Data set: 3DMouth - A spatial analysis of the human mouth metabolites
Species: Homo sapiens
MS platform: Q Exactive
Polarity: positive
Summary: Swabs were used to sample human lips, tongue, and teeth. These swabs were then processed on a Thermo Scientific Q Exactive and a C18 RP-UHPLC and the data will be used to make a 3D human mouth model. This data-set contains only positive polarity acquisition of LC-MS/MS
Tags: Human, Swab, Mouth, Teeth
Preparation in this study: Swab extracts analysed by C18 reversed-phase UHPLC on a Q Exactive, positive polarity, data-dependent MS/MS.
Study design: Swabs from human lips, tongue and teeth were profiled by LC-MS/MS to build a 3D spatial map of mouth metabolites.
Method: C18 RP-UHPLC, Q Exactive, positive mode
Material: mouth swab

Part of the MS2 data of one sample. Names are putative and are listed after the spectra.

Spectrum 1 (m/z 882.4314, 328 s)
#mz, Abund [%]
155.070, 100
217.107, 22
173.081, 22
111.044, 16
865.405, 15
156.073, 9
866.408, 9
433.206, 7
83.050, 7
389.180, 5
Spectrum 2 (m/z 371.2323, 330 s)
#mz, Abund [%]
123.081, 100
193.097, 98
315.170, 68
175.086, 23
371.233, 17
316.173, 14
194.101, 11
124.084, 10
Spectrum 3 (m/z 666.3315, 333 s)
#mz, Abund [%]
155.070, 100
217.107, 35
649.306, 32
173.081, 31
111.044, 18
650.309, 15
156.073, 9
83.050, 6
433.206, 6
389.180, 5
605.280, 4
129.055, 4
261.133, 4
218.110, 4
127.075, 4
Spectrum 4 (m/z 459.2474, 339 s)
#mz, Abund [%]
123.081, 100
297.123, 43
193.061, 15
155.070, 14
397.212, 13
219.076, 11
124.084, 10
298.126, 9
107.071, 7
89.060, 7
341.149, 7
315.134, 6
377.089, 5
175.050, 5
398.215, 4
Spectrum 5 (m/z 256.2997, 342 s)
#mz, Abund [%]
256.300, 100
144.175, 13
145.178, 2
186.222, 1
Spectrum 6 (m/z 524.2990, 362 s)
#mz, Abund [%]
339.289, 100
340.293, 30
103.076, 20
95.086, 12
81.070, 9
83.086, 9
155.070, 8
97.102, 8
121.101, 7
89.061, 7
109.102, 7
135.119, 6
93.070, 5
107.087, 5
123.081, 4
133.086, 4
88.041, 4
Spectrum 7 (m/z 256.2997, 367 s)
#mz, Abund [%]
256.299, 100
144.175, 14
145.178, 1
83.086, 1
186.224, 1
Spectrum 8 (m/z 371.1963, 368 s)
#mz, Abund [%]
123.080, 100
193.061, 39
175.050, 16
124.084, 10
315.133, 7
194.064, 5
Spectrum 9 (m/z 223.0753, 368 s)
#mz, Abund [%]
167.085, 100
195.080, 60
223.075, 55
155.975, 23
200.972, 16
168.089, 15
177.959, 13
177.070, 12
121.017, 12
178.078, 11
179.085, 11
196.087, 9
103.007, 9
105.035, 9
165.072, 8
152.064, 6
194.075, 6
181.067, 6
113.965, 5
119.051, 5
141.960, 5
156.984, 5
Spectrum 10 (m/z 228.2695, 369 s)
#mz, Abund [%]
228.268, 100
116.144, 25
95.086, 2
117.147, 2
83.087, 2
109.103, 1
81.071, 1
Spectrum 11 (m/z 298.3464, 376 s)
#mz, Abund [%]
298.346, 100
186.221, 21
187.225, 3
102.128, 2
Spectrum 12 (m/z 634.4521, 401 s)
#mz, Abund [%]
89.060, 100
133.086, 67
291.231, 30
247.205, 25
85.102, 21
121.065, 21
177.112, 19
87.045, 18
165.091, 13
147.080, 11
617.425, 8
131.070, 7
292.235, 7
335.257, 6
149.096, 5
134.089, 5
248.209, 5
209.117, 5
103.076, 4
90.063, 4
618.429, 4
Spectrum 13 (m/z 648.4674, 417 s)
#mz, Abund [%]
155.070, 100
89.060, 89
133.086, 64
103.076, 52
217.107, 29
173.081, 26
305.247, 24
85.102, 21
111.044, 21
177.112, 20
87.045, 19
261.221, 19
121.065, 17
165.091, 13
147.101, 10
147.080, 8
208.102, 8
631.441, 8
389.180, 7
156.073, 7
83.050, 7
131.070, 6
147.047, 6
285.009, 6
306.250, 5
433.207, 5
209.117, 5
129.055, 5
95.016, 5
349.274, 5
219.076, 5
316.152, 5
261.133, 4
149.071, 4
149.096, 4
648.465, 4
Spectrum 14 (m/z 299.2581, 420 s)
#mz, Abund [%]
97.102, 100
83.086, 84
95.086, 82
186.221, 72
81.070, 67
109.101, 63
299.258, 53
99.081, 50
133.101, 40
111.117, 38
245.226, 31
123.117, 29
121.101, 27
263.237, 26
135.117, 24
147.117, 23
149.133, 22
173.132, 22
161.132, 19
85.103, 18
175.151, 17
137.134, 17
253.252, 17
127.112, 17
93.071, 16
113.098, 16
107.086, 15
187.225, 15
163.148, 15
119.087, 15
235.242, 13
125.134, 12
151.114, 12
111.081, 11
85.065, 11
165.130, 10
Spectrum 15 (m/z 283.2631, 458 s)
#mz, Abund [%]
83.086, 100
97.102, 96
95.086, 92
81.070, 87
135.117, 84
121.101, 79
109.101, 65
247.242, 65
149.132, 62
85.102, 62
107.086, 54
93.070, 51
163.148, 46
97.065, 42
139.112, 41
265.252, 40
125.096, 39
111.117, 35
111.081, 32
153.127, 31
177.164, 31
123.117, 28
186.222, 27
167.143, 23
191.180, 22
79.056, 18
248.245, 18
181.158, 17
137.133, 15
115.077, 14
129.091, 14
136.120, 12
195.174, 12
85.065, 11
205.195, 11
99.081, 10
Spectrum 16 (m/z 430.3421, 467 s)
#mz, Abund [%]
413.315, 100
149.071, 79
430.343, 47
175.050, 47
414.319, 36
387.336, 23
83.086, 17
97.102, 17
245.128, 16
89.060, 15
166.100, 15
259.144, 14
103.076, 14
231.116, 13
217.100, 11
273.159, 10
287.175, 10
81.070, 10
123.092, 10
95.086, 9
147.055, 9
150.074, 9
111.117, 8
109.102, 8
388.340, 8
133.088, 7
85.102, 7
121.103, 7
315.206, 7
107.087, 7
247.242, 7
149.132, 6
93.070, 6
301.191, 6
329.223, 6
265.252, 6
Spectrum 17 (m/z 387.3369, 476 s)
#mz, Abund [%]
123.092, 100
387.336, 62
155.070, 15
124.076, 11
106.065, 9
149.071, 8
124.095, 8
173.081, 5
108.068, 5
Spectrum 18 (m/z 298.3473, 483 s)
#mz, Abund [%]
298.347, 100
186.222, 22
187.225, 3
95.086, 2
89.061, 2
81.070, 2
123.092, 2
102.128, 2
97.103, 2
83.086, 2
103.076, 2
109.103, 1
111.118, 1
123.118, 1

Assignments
1 (882.4314): Ion C40H68NO20+, likely [M+NH4]+ of C40H64O20; structure open. Confidence 0.92.
Annotated peaks: m/z 83.050 C5H7O+; m/z 111.044 C6H7O2+; m/z 173.081 C8H13O4+; m/z 217.107 C10H17O5+; m/z 865.405 C40H65O20+ (loss of NH3); m/z 866.408 C39H64NO20+ (loss of CH4)
2 (371.2323): Ion C22H31N2O3+, likely [M+H]+ of C22H30N2O3; structure open. Confidence 0.90.
Annotated peaks: m/z 123.081 C8H11O+; m/z 175.086 C10H11N2O+; m/z 193.097 C10H13N2O2+; m/z 315.170 C18H23N2O3+ (loss of C4H8); m/z 371.233 C22H31N2O3+ precursor
3 (666.3315): Ion C30H52NO15+, likely [M+NH4]+ of C30H48O15; structure open.
Annotated peaks: m/z 83.050 C5H7O+; m/z 111.044 C6H7O2+; m/z 127.075 C7H11O2+; m/z 129.055 C6H9O3+; m/z 173.081 C8H13O4+; m/z 217.107 C10H17O5+; m/z 261.133 C12H21O6+; m/z 389.180 C18H29O9+; m/z 433.206 C20H33O10+; m/z 605.280 C28H45O14+ (loss of C2H7NO); m/z 649.306 C30H49O15+ (loss of NH3)
Candidates for C30H48O15 [M+NH4]+, with the chance of each: O=C1CCCCC(=O)OCCOCCOC(=O)CCCCC(=O)OCCOCCOC(=O)CCCCC(=O)OCCOCCO1 (in silico), p=0.21; not listed, p=0.79
4 (459.2474): Ion C25H35N2O6+, likely [M+H]+ of C25H34N2O6; structure open. Confidence 0.92.
Annotated peaks: m/z 107.071 C4H11O3+; m/z 123.081 C8H11O+; m/z 175.050 C9H7N2O2+; m/z 193.061 C9H9N2O3+; m/z 219.076 C11H11N2O3+; m/z 297.123 C17H17N2O3+; m/z 315.134 C17H19N2O4+; m/z 341.149 C19H21N2O4+; m/z 397.212 C23H29N2O4+ (loss of C2H6O2)
5 (256.2997): The ion is C17H38N+. Confidence 1.00.
Annotated peaks: m/z 144.175 C9H22N+; m/z 186.222 C12H28N+ (loss of C5H10); m/z 256.300 C17H38N+ precursor
6 (524.2990): The ion is C24H47NO9P+.
Annotated peaks: m/z 81.070 C6H9+; m/z 83.086 C6H11+; m/z 88.041 C3H6NO2+; m/z 89.061 C4H9O2+; m/z 93.070 C7H9+; m/z 95.086 C7H11+; m/z 97.102 C7H13+; m/z 103.076 C5H11O2+; m/z 107.087 C8H11+; m/z 109.102 C8H13+; m/z 121.101 C9H13+; m/z 123.081 C8H11O+; m/z 135.119 C10H15+; m/z 339.289 C21H39O3+
7 (256.2997): The ion is C17H38N+. Class: Organonitrogen compounds.
Annotated peaks: m/z 83.086 C6H11+; m/z 144.175 C9H22N+; m/z 256.299 C17H38N+ precursor
8 (371.1963): Ion C21H27N2O4+, likely [M+H]+ of C21H26N2O4; structure open. Confidence 0.92.
Annotated peaks: m/z 123.080 C8H11O+; m/z 175.050 C9H7N2O2+; m/z 193.061 C9H9N2O3+; m/z 315.133 C17H19N2O4+ (loss of C4H8)
9 (223.0753): The ion is C15H11O2+. Confidence 1.00.
Annotated peaks: m/z 105.035 C7H5O+; m/z 119.051 C8H7O+; m/z 165.072 C13H9+ (loss of C2H2O2); m/z 167.085 C13H11+ (loss of C2O2); m/z 177.070 C14H9+ (loss of CH2O2); m/z 179.085 C14H11+ (loss of CO2); m/z 181.067 C13H9O+ (loss of C2H2O); m/z 195.080 C14H11O+ (loss of CO); m/z 223.075 C15H11O2+ precursor
10 (228.2695): The ion is C15H34N+.
Annotated peaks: m/z 83.087 C6H11+; m/z 116.144 C7H18N+; m/z 228.268 C15H34N+ precursor
11 (298.3464): The ion is C20H44N+. Class: Organonitrogen compounds. Confidence 0.97.
Annotated peaks: m/z 102.128 C6H16N+; m/z 186.221 C12H28N+; m/z 298.346 C20H44N+ precursor
12 (634.4521): [M+NH4]+, C33H60O10, CCCCCCCCCc1ccc(OCCOCCOCCOCCOCCOCCOCCOCCOCCO)cc1, Nonoxynol-9 [level 2].
Annotated peaks: m/z 85.102 C6H13+ (piece *CCCCCC); m/z 87.045 C4H7O2+; m/z 89.060 C4H9O2+ (piece *CCOCCO); m/z 121.065 C8H9O+; m/z 131.070 C6H11O3+; m/z 147.080 C10H11O+; m/z 149.096 C10H13O+; m/z 165.091 C10H13O2+; m/z 177.112 C8H17O4+ (piece *CCOCCOCCOCCO); m/z 209.117 C12H17O3+; m/z 247.205 C17H27O+ (piece *CCOc1ccc(CCCCCCCCC)cc1); m/z 291.231 C19H31O2+ (piece *CCOCCOc1ccc(CCCCCCCCC)cc1); m/z 335.257 C21H35O3+ (piece *CCOCCOCCOc1ccc(CCCCCCCCC)cc1); m/z 617.425 C33H61O10+ (loss of NH3)
13 (648.4674): Ion C34H66NO10+, likely [M+NH4]+ of C34H62O10; structure open.
Annotated peaks: m/z 83.050 C5H7O+; m/z 85.102 C6H13+; m/z 87.045 C4H7O2+; m/z 103.076 C5H11O2+; m/z 111.044 C6H7O2+; m/z 121.065 C8H9O+; m/z 129.055 C6H9O3+; m/z 131.070 C6H11O3+; m/z 147.080 C10H11O+; m/z 147.101 C7H15O3+; m/z 149.096 C10H13O+; m/z 165.091 C10H13O2+; m/z 173.081 C8H13O4+; m/z 209.117 C12H17O3+; m/z 217.107 C10H17O5+; m/z 261.133 C12H21O6+; m/z 261.221 C18H29O+; m/z 305.247 C20H33O2+; m/z 349.274 C22H37O3+; m/z 631.441 C34H63O10+ (loss of NH3); m/z 648.465 C34H66NO10+ precursor
14 (299.2581): The ion is C18H35O3+.
Annotated peaks: m/z 81.070 C6H9+; m/z 83.086 C6H11+; m/z 85.065 C5H9O+; m/z 85.103 C6H13+; m/z 93.071 C7H9+; m/z 95.086 C7H11+; m/z 97.102 C7H13+; m/z 99.081 C6H11O+; m/z 107.086 C8H11+; m/z 109.101 C8H13+; m/z 111.081 C7H11O+; m/z 111.117 C8H15+; m/z 113.098 C7H13O+; m/z 119.087 C9H11+; m/z 121.101 C9H13+; m/z 123.117 C9H15+; m/z 125.134 C9H17+; m/z 127.112 C8H15O+; m/z 135.117 C10H15+; m/z 137.134 C10H17+; m/z 147.117 C11H15+; m/z 149.133 C11H17+; m/z 151.114 C10H15O+; m/z 161.132 C12H17+; m/z 163.148 C12H19+; m/z 235.242 C17H31+ (loss of CH2O2 + H2O); m/z 245.226 C18H29+ (loss of 3 H2O); m/z 253.252 C17H33O+ (loss of CH2O2); m/z 263.237 C18H31O+ (loss of 2 H2O); m/z 299.258 C18H35O3+ precursor
15 (283.2631): The ion is C18H35O2+. Confidence 1.00.
Annotated peaks: m/z 79.056 C6H7+; m/z 81.070 C6H9+; m/z 83.086 C6H11+; m/z 85.065 C5H9O+; m/z 85.102 C6H13+; m/z 93.070 C7H9+; m/z 95.086 C7H11+; m/z 97.065 C6H9O+; m/z 97.102 C7H13+; m/z 99.081 C6H11O+; m/z 107.086 C8H11+; m/z 109.101 C8H13+; m/z 111.081 C7H11O+; m/z 111.117 C8H15+; m/z 115.077 C6H11O2+; m/z 121.101 C9H13+; m/z 123.117 C9H15+; m/z 125.096 C8H13O+; m/z 129.091 C7H13O2+; m/z 135.117 C10H15+; m/z 137.133 C10H17+; m/z 139.112 C9H15O+; m/z 149.132 C11H17+; m/z 153.127 C10H17O+; m/z 167.143 C11H19O+; m/z 181.158 C12H21O+; m/z 195.174 C13H23O+ (loss of C5H12O); m/z 205.195 C15H25+ (loss of C3H10O2); m/z 247.242 C18H31+ (loss of 2 H2O); m/z 265.252 C18H33O+ (loss of H2O)
16 (430.3421): The ion is C26H44N3O2+. Confidence 0.99.
Annotated peaks: m/z 81.070 C6H9+; m/z 83.086 C6H11+; m/z 85.102 C6H13+; m/z 93.070 C7H9+; m/z 95.086 C7H11+; m/z 97.102 C7H13+; m/z 103.076 C5H11O2+; m/z 107.087 C8H11+; m/z 109.102 C8H13+; m/z 111.117 C8H15+; m/z 121.103 C9H13+; m/z 123.092 C7H11N2+; m/z 147.055 C8H7N2O+; m/z 149.071 C8H9N2O+; m/z 149.132 C11H17+; m/z 175.050 C9H7N2O2+; m/z 217.100 C17H13+; m/z 231.116 C18H15+; m/z 245.128 C14H17N2O2+; m/z 247.242 C18H31+; m/z 259.144 C15H19N2O2+; m/z 265.252 C18H33O+; m/z 273.159 C16H21N2O2+; m/z 287.175 C17H23N2O2+; m/z 301.191 C18H25N2O2+; m/z 315.206 C19H27N2O2+; m/z 329.223 C20H29N2O2+; m/z 387.336 C25H43N2O+ (loss of HNCO); m/z 413.315 C26H41N2O2+ (loss of NH3); m/z 430.343 C26H44N3O2+ precursor
17 (387.3369): Ion C25H43N2O+, likely [M+H]+ of C25H42N2O; structure open. Confidence 0.96.
Annotated peaks: m/z 106.065 C7H8N+; m/z 123.092 C7H11N2+; m/z 124.076 C7H10NO+; m/z 149.071 C8H9N2O+; m/z 387.336 C25H43N2O+ precursor
18 (298.3473): The ion is C20H44N+.
Annotated peaks: m/z 83.086 C6H11+; m/z 97.103 C7H13+; m/z 102.128 C6H16N+; m/z 111.118 C8H15+; m/z 186.222 C12H28N+; m/z 298.347 C20H44N+ precursor
